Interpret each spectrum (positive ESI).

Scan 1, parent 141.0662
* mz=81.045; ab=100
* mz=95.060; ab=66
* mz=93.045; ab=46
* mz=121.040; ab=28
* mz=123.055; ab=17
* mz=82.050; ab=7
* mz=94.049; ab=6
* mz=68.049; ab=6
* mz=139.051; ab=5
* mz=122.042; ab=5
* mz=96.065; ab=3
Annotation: Ion formula C6H9N2O2+; adduct and structure open. Observed at 0.3 min.
Peak formulas, by exact mass: 68.049 C4H6N+; 81.045 C4H5N2+; 93.045 C5H5N2+; 95.060 C5H7N2+; 123.055 C6H7N2O+

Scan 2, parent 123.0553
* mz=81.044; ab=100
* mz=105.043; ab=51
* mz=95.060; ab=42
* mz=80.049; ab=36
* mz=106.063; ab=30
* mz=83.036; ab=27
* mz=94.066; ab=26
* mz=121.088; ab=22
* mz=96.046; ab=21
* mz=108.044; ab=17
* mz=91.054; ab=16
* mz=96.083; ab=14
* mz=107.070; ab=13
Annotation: C6H7N2O+; most likely C6H6N2O as [M+H]+. No structure assigned. Observed at 0.3 min.
Possible structures for C6H6N2O [M+H]+ (probability): 0.13 2-Acetylpyrazine, CC(=O)c1cnccn1; 0.87 something else
Peak formulas, by exact mass: 80.049 C5H6N+; 81.044 C4H5N2+; 95.060 C5H7N2+; 105.043 C6H5N2+

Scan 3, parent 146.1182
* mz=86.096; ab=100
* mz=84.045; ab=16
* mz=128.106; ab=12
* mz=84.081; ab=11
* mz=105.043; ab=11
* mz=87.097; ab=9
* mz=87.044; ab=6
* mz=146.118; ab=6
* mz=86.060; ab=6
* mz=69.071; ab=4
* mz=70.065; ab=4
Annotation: Ion formula C7H16NO2+; adduct and structure open. Observed at 0.3 min.
Peak formulas, by exact mass: 69.071 C5H9+; 84.045 C4H6NO+; 84.081 C5H10N+; 86.060 C4H8NO+; 86.096 C5H12N+; 87.044 C4H7O2+; 128.106 C7H14NO+; 146.118 precursor

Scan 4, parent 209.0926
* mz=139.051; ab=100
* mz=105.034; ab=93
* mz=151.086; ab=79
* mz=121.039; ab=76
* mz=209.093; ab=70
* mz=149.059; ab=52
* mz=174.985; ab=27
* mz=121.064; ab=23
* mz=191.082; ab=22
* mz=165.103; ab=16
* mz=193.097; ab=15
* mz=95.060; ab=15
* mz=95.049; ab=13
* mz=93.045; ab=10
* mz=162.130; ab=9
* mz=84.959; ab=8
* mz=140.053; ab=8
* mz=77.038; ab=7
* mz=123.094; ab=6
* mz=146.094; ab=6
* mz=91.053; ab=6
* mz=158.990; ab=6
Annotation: C10H13N2O3+; most likely C10H12N2O3 as [M+H]+. No structure assigned. Observed at 0.4 min.
Possible structures for C10H12N2O3 [M+H]+ (probability): 0.22 O=C(C=Cc1c[nH]cn1)OCC=CCO (in silico); 0.78 something else
Peak formulas, by exact mass: 77.038 C6H5+; 91.053 C7H7+; 93.045 C5H5N2+; 95.049 C6H7O+; 95.060 C5H7N2+; 105.034 C7H5O+; 121.039 C6H5N2O+; 121.064 C8H9O+; 123.094 C7H11N2+; 139.051 C6H7N2O2+; 149.059 C9H9O2+; 151.086 C8H11N2O+; 165.103 C9H13N2O+; 191.082 C10H11N2O2+; 209.093 precursor

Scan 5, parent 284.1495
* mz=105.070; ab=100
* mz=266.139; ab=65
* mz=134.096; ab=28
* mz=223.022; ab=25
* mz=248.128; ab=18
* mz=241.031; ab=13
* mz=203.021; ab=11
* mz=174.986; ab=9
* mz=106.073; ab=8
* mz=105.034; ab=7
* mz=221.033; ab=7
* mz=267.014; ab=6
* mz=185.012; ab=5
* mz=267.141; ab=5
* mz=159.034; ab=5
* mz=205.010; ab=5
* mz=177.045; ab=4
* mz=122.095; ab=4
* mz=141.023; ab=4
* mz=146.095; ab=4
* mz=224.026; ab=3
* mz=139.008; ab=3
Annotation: C14H22NO5+; most likely C14H21NO5 as [M+H]+. No structure assigned. Observed at 0.8 min.
Peak formulas, by exact mass: 105.034 C7H5O+; 105.070 C8H9+; 134.096 C9H12N+; 248.128 C14H18NO3+; 266.139 C14H20NO4+

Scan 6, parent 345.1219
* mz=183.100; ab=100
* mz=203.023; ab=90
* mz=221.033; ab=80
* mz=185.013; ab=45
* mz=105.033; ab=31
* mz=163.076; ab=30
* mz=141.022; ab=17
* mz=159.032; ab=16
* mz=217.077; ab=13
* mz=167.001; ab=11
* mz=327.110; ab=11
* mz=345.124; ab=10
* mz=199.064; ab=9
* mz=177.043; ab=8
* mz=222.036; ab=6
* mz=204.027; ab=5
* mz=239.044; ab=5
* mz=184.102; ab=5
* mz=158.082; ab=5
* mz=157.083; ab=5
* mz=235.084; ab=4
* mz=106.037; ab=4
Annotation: Precursor ion composition C14H14FN8O2+; no structure assigned. Observed at 0.9 min.
Peak formulas, by exact mass: 141.022 C4H2FN4O+; 158.082 C5H9FN5+; 327.110 C14H12FN8O+; 345.124 precursor

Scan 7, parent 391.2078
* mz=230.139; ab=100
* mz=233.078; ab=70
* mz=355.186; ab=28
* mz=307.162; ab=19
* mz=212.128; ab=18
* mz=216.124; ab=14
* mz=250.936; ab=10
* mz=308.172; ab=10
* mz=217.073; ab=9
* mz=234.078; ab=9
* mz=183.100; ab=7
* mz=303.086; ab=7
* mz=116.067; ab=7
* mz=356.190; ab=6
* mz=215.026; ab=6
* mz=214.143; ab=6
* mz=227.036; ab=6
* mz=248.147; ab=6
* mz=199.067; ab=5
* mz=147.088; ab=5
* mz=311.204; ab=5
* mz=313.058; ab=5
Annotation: C17H31N2O8+; most likely C17H30N2O8 as [M+H]+. No structure assigned. Observed at 1.3 min.
Possible structures for C17H30N2O8 [M+H]+ (probability): 0.16 CC(C)CC(NCC(=O)C(O)C(O)C(O)CO)C(=O)N1CCCC1C(=O)O (in silico); 0.84 something else
Peak formulas, by exact mass: 183.100 C10H15O3+; 212.128 C11H18NO3+; 214.143 C11H20NO3+; 216.124 C10H18NO4+; 217.073 C9H13O6+; 230.139 C11H20NO4+; 233.078 C8H13N2O6+; 248.147 C11H22NO5+; 308.172 C13H26NO7+; 355.186 C17H27N2O6+

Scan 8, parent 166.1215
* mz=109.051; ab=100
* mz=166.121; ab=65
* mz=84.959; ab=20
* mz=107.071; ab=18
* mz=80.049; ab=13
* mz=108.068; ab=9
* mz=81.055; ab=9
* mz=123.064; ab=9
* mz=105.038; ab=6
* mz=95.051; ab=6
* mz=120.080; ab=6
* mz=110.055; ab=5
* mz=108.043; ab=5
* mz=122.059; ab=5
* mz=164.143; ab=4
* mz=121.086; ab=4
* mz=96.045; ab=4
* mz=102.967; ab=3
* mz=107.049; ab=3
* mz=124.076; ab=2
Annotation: Ion formula C10H16NO+; adduct and structure open. Observed at 2.9 min.
Peak formulas, by exact mass: 80.049 C5H6N+; 95.051 C6H7O+; 108.043 C6H6NO+; 120.080 C8H10N+; 122.059 C7H8NO+; 166.121 precursor

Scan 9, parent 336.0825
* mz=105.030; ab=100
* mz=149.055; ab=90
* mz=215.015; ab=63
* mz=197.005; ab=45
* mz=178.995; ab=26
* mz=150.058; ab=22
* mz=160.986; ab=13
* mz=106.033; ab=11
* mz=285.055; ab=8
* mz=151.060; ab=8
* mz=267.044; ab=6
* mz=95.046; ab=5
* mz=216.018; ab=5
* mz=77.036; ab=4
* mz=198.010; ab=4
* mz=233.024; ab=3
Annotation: C15H15FN3O3S+ fits the precursor and fragments; [M+H]+ of C15H14FN3O3S. Structure not assigned. Observed at 6.0 min.
Peak formulas, by exact mass: 105.030 C2H5N2O3+; 149.055 C5H10FN2S+

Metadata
Species: Homo sapiens
MS platform: impact
Method: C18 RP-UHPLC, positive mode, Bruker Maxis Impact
Material: Urine
Study: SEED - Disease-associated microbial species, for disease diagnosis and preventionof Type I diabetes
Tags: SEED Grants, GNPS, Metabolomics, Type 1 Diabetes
